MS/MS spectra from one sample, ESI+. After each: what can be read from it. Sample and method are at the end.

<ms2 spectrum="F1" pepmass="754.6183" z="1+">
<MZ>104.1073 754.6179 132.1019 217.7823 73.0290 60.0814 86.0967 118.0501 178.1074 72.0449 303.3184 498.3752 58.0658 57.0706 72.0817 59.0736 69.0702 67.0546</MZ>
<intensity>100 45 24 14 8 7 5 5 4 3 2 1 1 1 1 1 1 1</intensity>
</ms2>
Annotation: Tentative composition C44H84NO8+. Elutes at 6.1 min.
Peak formulas, by exact mass: 60.0814 C3H10N+; 73.0290 C3H5O2+; 86.0967 C5H12N+; 104.1073 C5H14NO+; 118.0501 C4H8NO3+; 132.1019 C6H14NO2+; 754.6179 precursor

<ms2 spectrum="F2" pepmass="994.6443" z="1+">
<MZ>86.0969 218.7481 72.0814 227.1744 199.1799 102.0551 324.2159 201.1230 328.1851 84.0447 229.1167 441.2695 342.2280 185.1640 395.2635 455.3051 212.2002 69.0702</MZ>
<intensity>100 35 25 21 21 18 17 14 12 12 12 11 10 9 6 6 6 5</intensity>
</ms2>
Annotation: Ion formula C50H88N7O13+; adduct and structure open. Elutes at 6.1 min.
Peak formulas, by exact mass: 69.0702 C5H9+; 72.0814 C4H10N+; 84.0447 C4H6NO+; 86.0969 C5H12N+; 102.0551 C4H8NO2+; 185.1640 C10H21N2O+; 199.1799 C11H23N2O+; 201.1230 C9H17N2O3+; 212.2002 C13H26NO+; 229.1167 C8H15N5O3+•; 324.2159 C16H28N4O3+•; 395.2635 C19H39O8+; 441.2695 C20H41O10+; 455.3051 C31H39N2O+

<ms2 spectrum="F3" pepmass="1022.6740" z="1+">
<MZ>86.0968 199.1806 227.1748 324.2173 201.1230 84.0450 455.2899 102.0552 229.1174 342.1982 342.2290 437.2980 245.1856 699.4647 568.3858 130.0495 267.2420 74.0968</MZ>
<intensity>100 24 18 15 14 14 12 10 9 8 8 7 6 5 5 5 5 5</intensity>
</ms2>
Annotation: Level 3: related to the [M+H]+ ion of Surfactin D, CC(C)CCCCCCCCCCC1CC(=O)NC(CCC(=O)O)C(=O)NC(CC(C)C)C(=O)NC(CC(C)C)C(=O)NC(C(C)C)C(=O)NC(CC(=O)O)C(=O)NC(CC(C)C)C(=O)NC(CC(C)C)C(=O)O1, with -C2H4 (-28.0313 Da). That gives C52H91N7O13 ([M+H]+). Most simply C2H4 fewer (chain two carbons shorter), position undetermined. The link is tentative. Elutes at 6.2 min.
Peak formulas, by exact mass: 84.0450 C4H6NO+; 86.0968 C5H12N+; 102.0552 C4H8NO2+; 130.0495 C5H8NO3+; 199.1806 C11H23N2O+; 201.1230 C9H17N2O3+; 227.1748 C12H23N2O2+; 245.1856 C12H25N2O3+; 324.2173 C18H30NO4+; 342.1982 C11H28N5O7+; 342.2290 C19H28N5O+; 437.2980 C19H41N4O7+; 455.2899 C27H39N2O4+

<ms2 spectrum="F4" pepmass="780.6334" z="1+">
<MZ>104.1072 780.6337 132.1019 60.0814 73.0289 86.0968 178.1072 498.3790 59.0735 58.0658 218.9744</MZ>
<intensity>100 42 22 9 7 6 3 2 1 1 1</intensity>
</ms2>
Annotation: C46H86NO8+; most likely C46H86NO8 as [M]+. No structure assigned. Elutes at 6.2 min.
Peak formulas, by exact mass: 60.0814 C3H10N+; 73.0289 C3H5O2+; 86.0968 C5H12N+; 104.1072 C5H14NO+; 132.1019 C6H14NO2+; 780.6337 precursor

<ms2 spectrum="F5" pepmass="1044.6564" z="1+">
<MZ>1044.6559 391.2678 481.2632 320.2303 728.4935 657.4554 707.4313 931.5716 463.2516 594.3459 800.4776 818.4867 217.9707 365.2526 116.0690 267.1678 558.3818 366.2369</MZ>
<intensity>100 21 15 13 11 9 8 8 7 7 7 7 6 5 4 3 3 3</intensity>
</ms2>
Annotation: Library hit: Surfactin B; C52H91N7O13; [M+Na]+; CC(C)CCCCCCCCC1CC(=O)NC(CCC(=O)O)C(=O)NC(CC(C)C)C(=O)NC(CC(C)C)C(=O)NC(C(C)C)C(=O)NC(CC(=O)O)C(=O)NC(CC(C)C)C(=O)NC(CC(C)C)C(=O)O1. The spectrum does not place double bonds or branches. Elutes at 6.3 min.
Peak formulas, by exact mass: 267.1678 C12H24N2NaO3+; 320.2303 C16H31N3NaO2+; 391.2678 C19H36N4NaO3+; 931.5716 C46H80N6NaO12+; 1044.6559 precursor

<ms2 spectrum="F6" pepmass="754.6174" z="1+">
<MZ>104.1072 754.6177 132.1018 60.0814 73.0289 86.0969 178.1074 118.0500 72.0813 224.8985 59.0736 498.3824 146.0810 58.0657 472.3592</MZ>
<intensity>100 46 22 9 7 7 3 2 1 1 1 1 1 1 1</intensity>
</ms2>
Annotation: Tentative composition C44H84NO8+. Elutes at 6.3 min.
Peak formulas, by exact mass: 60.0814 C3H10N+; 73.0289 C3H5O2+; 86.0969 C5H12N+; 104.1072 C5H14NO+; 132.1018 C6H14NO2+; 754.6177 precursor

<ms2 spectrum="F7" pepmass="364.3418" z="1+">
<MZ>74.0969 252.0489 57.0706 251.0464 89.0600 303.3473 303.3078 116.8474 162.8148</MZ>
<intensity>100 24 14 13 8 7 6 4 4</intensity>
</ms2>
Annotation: Ion formula C20H46NO4+; adduct and structure open. Another ion of the same compound would help confirm this. Elutes at 6.4 min.
Peak formulas, by exact mass: 57.0706 C4H9+

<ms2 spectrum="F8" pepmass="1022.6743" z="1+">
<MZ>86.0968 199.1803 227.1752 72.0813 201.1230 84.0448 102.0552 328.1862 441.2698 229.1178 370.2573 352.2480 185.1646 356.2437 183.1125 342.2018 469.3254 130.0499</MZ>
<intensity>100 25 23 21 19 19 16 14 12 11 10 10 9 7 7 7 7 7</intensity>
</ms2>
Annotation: C52H92N7O13+; most likely C52H91N7O13 as [M+H]+. No structure assigned. Elutes at 6.4 min.
Ranked candidates for C52H91N7O13 [M+H]+: CC(C)CCCCCCCCCC1CC(=O)NC(CCC(=O)O)C(=O)NC(CC(C)C)C(=O)NC(CC(C)C)C(=O)NC(C(C)C)C(=O)NC(CC(=O)O)C(=O)NC(CC(C)C)C(=O)NC(C(C)C)C(=O)O1 (0.44); CCC(C)CCCCCCCCC1CC(=O)NC(CCC(=O)O)C(=O)NC(CC(C)C)C(=O)NC(CC(C)C)C(=O)NC(C(C)C)C(=O)NC(CC(=O)O)C(=O)NC(CC(C)C)C(=O)NC(C(C)C)C(=O)O1 (0.12); CCCCCCCCCCCCCC1OC(=O)C(CC(C)C)NC(=O)C(CC(C)C)NC(=O)C(CC(=O)O)NC(=O)C(C(C)C)NC(=O)C(CC(C)C)NC(=O)C(C(C)C)NC(=O)C(CCC(=O)O)NC1=O (0.04); not listed (0.40)
Peak formulas, by exact mass: 72.0813 C4H10N+; 84.0448 C4H6NO+; 86.0968 C5H12N+; 102.0552 C4H8NO2+; 130.0499 C5H8NO3+; 183.1125 C9H15N2O2+; 185.1646 C10H21N2O+; 199.1803 C11H23N2O+; 201.1230 C9H17N2O3+; 227.1752 C12H23N2O2+; 229.1178 C10H17N2O4+; 328.1862 C15H26N3O5+; 342.2018 C16H28N3O5+; 352.2480 C20H34NO4+; 370.2573 C18H34N4O4+•

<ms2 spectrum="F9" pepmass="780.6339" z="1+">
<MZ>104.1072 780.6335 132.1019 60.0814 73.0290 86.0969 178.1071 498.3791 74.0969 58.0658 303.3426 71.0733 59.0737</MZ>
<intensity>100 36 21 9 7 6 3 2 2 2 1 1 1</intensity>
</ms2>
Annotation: C46H86NO8+; most likely C46H86NO8 as [M]+. No structure assigned. Class: Glycerolipids. Elutes at 6.4 min.
Peak formulas, by exact mass: 60.0814 C3H10N+; 73.0290 C3H5O2+; 86.0969 C5H12N+; 104.1072 C5H14NO+; 132.1019 C6H14NO2+; 780.6335 precursor

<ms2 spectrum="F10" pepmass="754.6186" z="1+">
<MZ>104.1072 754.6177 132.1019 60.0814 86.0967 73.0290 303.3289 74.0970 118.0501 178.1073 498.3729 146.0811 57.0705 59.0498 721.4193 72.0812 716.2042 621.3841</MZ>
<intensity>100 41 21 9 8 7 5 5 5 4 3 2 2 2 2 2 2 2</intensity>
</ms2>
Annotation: Tentative composition C44H84NO8+. Elutes at 6.4 min.
Peak formulas, by exact mass: 60.0814 C3H10N+; 73.0290 C3H5O2+; 74.0970 C4H12N+; 86.0967 C5H12N+; 104.1072 C5H14NO+; 118.0501 C4H8NO3+; 132.1019 C6H14NO2+; 754.6177 precursor

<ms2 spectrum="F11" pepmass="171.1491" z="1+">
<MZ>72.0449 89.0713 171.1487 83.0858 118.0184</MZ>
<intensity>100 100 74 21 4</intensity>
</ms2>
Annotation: C9H19N2O+; most likely C9H18N2O as [M+H]+. No structure assigned. Elutes at 6.4 min.
Ranked candidates for C9H18N2O [M+H]+: 3-Cyclohexyl-1,1-dimethylurea, CN(C)C(=O)NC1CCCCC1 (0.28); not listed (0.72)
Peak formulas, by exact mass: 72.0449 C3H6NO+ loss of C6H13N; 83.0858 C6H11+ loss of C3H8N2O; 89.0713 C3H9N2O+ loss of C6H10; 171.1487 precursor

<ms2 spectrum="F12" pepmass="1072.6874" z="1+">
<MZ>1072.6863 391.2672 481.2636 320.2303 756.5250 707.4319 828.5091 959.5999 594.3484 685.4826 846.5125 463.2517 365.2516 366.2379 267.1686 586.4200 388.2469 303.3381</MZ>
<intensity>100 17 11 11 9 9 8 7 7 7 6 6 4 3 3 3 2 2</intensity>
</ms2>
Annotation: Surfactin D, CC(C)CCCCCCCCCCC1CC(=O)NC(CCC(=O)O)C(=O)NC(CC(C)C)C(=O)NC(CC(C)C)C(=O)NC(C(C)C)C(=O)NC(CC(=O)O)C(=O)NC(CC(C)C)C(=O)NC(CC(C)C)C(=O)O1 or a close isomer (C54H95N7O13, [M+Na]+). Elutes at 6.5 min.
Ranked candidates for C54H95N7O13 [M+Na]+: Surfactin D, CC(C)CCCCCCCCCCC1CC(=O)NC(CCC(=O)O)C(=O)NC(CC(C)C)C(=O)NC(CC(C)C)C(=O)NC(C(C)C)C(=O)NC(CC(=O)O)C(=O)NC(CC(C)C)C(=O)NC(CC(C)C)C(=O)O1 (0.35); CCC(C)CCCCCCCCC1CC(=O)NC(CCC(=O)OC)C(=O)NC(CC(C)C)C(=O)NC(CC(C)C)C(=O)NC(C(C)C)C(=O)NC(CC(=O)O)C(=O)NC(CC(C)C)C(=O)NC(CC(C)C)C(=O)O1 (0.09); CCCC1NC(=O)C(CCC(=O)O)NC(=O)CC(CCCCCCCCCCCC(C)C)OC(=O)C(C(C)C)NC(=O)C(CC(C)C)NC(=O)C(CC(=O)O)NC(=O)C(CC(C)C)NC(=O)C(CC(C)C)NC1=O (0.07); CCC(C)C1NC(=O)C(CC(C)C)NC(=O)C(CC(=O)O)NC(=O)C(C(C)C)NC(=O)C(CC(C)C)NC(=O)C(CC(C)C)NC(=O)C(CCC(=O)O)NC(=O)CC(CCCCCCCCCCC(C)C)OC1=O (in silico) (0.04); CCC(C)CCCCCCCCC1CC(=O)NC(CCC(=O)OC)C(=O)NC(CC(C)C)C(=O)NC(CC(C)C)C(=O)NC(C(C)C)C(=O)NC(CC(=O)O)C(=O)NC(CC(C)C)C(=O)NC(C(C)CC)C(=O)O1 (0.04); not listed (0.41)
Peak formulas, by exact mass: 267.1686 C12H24N2NaO3+; 320.2303 C16H31N3NaO2+; 685.4826 C32H66N6NaO8+; 846.5125 C45H72N3O12+; 1072.6863 precursor

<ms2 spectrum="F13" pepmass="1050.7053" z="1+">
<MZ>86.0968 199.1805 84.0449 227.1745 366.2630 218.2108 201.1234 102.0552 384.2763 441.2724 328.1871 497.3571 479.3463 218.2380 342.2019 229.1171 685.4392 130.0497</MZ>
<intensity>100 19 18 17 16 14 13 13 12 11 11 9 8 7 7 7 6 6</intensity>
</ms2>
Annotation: C54H96N7O13+; most likely C54H95N7O13 as [M+H]+. No structure assigned. Elutes at 6.5 min.
Ranked candidates for C54H95N7O13 [M+H]+: Surfactin D, CC(C)CCCCCCCCCCC1CC(=O)NC(CCC(=O)O)C(=O)NC(CC(C)C)C(=O)NC(CC(C)C)C(=O)NC(C(C)C)C(=O)NC(CC(=O)O)C(=O)NC(CC(C)C)C(=O)NC(CC(C)C)C(=O)O1 (0.15); CCCCCCCCCCCCCC1CC(=O)NC(CCC(=O)O)C(=O)NC(CC(C)C)C(=O)NC(CC(C)C)C(=O)NC(C(C)C)C(=O)NC(CC(=O)O)C(=O)NC(CC(C)C)C(=O)NC(CC(C)C)C(=O)O1 (in silico) (0.14); CCC(C)C1NC(=O)C(CC(C)C)NC(=O)C(CC(=O)O)NC(=O)C(C(C)C)NC(=O)C(CC(C)C)NC(=O)C(CC(C)C)NC(=O)C(CCC(=O)O)NC(=O)CC(CCCCCCCCCCC(C)C)OC1=O (in silico) (0.04); not listed (0.67)
Peak formulas, by exact mass: 84.0449 C4H6NO+; 86.0968 C5H12N+; 102.0552 C4H8NO2+; 130.0497 C5H8NO3+; 199.1805 C11H23N2O+; 201.1234 C9H17N2O3+; 218.2108 C12H28NO2+; 342.2019 C16H28N3O5+; 384.2763 C22H34N5O+; 685.4392 C34H61N4O10+

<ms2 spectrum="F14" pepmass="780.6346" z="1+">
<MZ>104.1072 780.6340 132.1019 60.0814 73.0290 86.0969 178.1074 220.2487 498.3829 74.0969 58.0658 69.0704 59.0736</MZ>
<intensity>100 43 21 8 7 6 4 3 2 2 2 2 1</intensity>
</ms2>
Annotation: C46H86NO8+; most likely C46H86NO8 as [M]+. No structure assigned. Elutes at 6.5 min.
Peak formulas, by exact mass: 60.0814 C3H10N+; 73.0290 C3H5O2+; 86.0969 C5H12N+; 104.1072 C5H14NO+; 132.1019 C6H14NO2+; 780.6340 precursor

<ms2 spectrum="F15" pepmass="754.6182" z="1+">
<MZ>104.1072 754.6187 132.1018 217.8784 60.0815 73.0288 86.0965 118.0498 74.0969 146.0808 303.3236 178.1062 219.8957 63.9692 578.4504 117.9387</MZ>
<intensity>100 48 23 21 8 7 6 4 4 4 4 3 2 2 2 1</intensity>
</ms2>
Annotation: Tentative composition C44H84NO8+. Elutes at 6.5 min.
Peak formulas, by exact mass: 60.0815 C3H10N+; 73.0288 C3H5O2+; 74.0969 C4H12N+; 86.0965 C5H12N+; 104.1072 C5H14NO+; 118.0498 C4H8NO3+; 132.1018 C6H14NO2+; 754.6187 precursor

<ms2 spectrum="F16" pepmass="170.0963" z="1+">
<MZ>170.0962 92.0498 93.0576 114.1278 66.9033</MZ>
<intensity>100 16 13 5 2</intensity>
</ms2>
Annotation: Ion formula C12H12N+; adduct and structure open. Elutes at 6.5 min.
Peak formulas, by exact mass: 92.0498 C6H6N+ loss of C6H6; 93.0576 C6H7N+•; 170.0962 precursor

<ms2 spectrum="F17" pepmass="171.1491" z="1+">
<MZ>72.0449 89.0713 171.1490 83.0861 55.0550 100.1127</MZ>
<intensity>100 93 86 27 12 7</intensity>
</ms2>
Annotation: C9H19N2O+; most likely C9H18N2O as [M+H]+. No structure assigned. Elutes at 6.5 min.
Ranked candidates for C9H18N2O [M+H]+: 3-Cyclohexyl-1,1-dimethylurea, CN(C)C(=O)NC1CCCCC1 (0.28); not listed (0.72)
Peak formulas, by exact mass: 55.0550 C4H7+; 72.0449 C3H6NO+ loss of C6H13N; 83.0861 C6H11+ loss of C3H8N2O; 89.0713 C3H9N2O+ loss of C6H10; 100.1127 C6H14N+ loss of C3H5NO; 171.1490 precursor

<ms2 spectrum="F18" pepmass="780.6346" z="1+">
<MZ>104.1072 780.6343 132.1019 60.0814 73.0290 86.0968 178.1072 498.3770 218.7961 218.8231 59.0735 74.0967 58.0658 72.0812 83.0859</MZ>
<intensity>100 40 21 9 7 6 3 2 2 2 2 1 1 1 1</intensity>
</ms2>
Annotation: C46H86NO8+; most likely C46H86NO8 as [M]+. No structure assigned. Elutes at 6.6 min.
Peak formulas, by exact mass: 60.0814 C3H10N+; 73.0290 C3H5O2+; 86.0968 C5H12N+; 104.1072 C5H14NO+; 132.1019 C6H14NO2+; 780.6343 precursor

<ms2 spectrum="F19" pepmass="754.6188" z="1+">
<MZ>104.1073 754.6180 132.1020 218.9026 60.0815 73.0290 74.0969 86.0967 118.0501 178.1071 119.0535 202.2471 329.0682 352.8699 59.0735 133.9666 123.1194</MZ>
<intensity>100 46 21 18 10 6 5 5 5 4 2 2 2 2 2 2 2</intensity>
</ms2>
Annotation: Tentative composition C44H84NO8+. Elutes at 6.6 min.
Peak formulas, by exact mass: 60.0815 C3H10N+; 73.0290 C3H5O2+; 74.0969 C4H12N+; 86.0967 C5H12N+; 104.1073 C5H14NO+; 118.0501 C4H8NO3+; 132.1020 C6H14NO2+; 754.6180 precursor

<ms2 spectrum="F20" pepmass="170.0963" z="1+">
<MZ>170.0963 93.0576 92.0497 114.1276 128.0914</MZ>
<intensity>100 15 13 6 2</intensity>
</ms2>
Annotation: Ion formula C12H12N+; adduct and structure open. Elutes at 6.6 min.
Peak formulas, by exact mass: 92.0497 C6H6N+ loss of C6H6; 93.0576 C6H7N+•; 170.0963 precursor

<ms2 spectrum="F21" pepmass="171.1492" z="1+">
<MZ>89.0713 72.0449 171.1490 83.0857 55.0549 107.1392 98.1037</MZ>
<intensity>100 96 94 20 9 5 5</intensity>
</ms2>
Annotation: C9H19N2O+; most likely C9H18N2O as [M+H]+. No structure assigned. Elutes at 6.6 min.
Ranked candidates for C9H18N2O [M+H]+: 3-Cyclohexyl-1,1-dimethylurea, CN(C)C(=O)NC1CCCCC1 (0.28); not listed (0.72)
Peak formulas, by exact mass: 55.0549 C4H7+; 72.0449 C3H6NO+ loss of C6H13N; 83.0857 C6H11+ loss of C3H8N2O; 89.0713 C3H9N2O+ loss of C6H10; 171.1490 precursor

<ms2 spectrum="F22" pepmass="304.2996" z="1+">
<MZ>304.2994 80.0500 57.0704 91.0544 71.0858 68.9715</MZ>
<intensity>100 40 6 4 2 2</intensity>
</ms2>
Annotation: Cetylpyridinium, CCCCCCCCCCCCCCCC[n+]1ccccc1 or a close isomer (C21H38N, [M]+). Elutes at 6.6 min.
Ranked candidates for C21H38N [M]+: Cetylpyridinium, CCCCCCCCCCCCCCCC[n+]1ccccc1 (0.97); not listed (0.03)
Peak formulas, by exact mass: 57.0704 C4H9+; 71.0858 C5H11+; 80.0500 C5H6N+; 91.0544 C7H7+; 304.2994 precursor

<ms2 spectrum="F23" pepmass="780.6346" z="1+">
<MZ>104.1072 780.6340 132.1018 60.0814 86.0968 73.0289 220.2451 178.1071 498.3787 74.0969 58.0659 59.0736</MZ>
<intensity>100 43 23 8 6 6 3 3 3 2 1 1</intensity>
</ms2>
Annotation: C46H86NO8+; most likely C46H86NO8 as [M]+. No structure assigned. Elutes at 6.7 min.
Peak formulas, by exact mass: 60.0814 C3H10N+; 73.0289 C3H5O2+; 86.0968 C5H12N+; 104.1072 C5H14NO+; 132.1018 C6H14NO2+; 780.6340 precursor

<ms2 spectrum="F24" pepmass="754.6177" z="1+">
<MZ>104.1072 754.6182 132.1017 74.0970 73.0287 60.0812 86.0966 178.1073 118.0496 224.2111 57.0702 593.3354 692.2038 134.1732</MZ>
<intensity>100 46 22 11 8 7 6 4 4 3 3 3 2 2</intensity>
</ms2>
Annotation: Tentative composition C44H84NO8+. Elutes at 6.7 min.
Peak formulas, by exact mass: 60.0812 C3H10N+; 73.0287 C3H5O2+; 74.0970 C4H12N+; 86.0966 C5H12N+; 104.1072 C5H14NO+; 118.0496 C4H8NO3+; 132.1017 C6H14NO2+; 178.1073 C7H16NO4+; 754.6182 precursor

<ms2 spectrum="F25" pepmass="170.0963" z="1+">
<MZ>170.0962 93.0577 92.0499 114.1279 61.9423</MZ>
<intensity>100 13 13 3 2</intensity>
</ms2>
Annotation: Ion formula C12H12N+; adduct and structure open. Class: Benzene and substituted derivatives. Elutes at 6.7 min.
Peak formulas, by exact mass: 92.0499 C6H6N+ loss of C6H6; 93.0577 C6H7N+•; 170.0962 precursor

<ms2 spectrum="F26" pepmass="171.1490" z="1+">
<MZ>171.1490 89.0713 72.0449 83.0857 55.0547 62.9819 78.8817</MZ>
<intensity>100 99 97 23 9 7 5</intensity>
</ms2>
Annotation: C9H19N2O+; most likely C9H18N2O as [M+H]+. No structure assigned. Elutes at 6.7 min.
Ranked candidates for C9H18N2O [M+H]+: 3-Cyclohexyl-1,1-dimethylurea, CN(C)C(=O)NC1CCCCC1 (0.28); not listed (0.72)
Peak formulas, by exact mass: 55.0547 C4H7+; 72.0449 C3H6NO+ loss of C6H13N; 83.0857 C6H11+ loss of C3H8N2O; 89.0713 C3H9N2O+ loss of C6H10; 171.1490 precursor

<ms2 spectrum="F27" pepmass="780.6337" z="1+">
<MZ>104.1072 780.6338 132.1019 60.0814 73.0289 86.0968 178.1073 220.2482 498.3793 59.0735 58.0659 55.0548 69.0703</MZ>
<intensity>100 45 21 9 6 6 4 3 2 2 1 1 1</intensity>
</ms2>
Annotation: C46H86NO8+; most likely C46H86NO8 as [M]+. No structure assigned. Elutes at 6.8 min.
Peak formulas, by exact mass: 60.0814 C3H10N+; 73.0289 C3H5O2+; 86.0968 C5H12N+; 104.1072 C5H14NO+; 132.1019 C6H14NO2+; 178.1073 C7H16NO4+; 780.6338 precursor

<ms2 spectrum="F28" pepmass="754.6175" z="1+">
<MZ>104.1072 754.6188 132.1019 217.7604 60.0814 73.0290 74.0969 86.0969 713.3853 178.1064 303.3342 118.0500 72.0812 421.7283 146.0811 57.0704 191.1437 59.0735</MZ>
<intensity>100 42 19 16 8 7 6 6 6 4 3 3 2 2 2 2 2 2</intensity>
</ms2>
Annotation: Tentative composition C44H84NO8+. Elutes at 6.8 min.
Peak formulas, by exact mass: 60.0814 C3H10N+; 73.0290 C3H5O2+; 74.0969 C4H12N+; 86.0969 C5H12N+; 104.1072 C5H14NO+; 132.1019 C6H14NO2+; 754.6188 precursor

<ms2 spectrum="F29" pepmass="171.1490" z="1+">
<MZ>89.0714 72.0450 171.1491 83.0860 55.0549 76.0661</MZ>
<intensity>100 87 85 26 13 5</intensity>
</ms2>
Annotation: C9H19N2O+; most likely C9H18N2O as [M+H]+. No structure assigned. Elutes at 6.8 min.
Ranked candidates for C9H18N2O [M+H]+: 3-Cyclohexyl-1,1-dimethylurea, CN(C)C(=O)NC1CCCCC1 (0.28); not listed (0.72)
Peak formulas, by exact mass: 55.0549 C4H7+; 72.0450 C3H6NO+ loss of C6H13N; 83.0860 C6H11+ loss of C3H8N2O; 89.0714 C3H9N2O+ loss of C6H10; 171.1491 precursor

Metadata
Source: Bacillus subtilis
Instrument: Q Exactive HF
Study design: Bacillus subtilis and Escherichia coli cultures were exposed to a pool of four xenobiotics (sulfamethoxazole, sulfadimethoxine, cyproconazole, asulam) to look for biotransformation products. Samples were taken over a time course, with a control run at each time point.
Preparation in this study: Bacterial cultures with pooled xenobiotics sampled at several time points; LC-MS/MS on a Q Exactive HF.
Sample: time: time point 0; method: Q Exactive HF
Data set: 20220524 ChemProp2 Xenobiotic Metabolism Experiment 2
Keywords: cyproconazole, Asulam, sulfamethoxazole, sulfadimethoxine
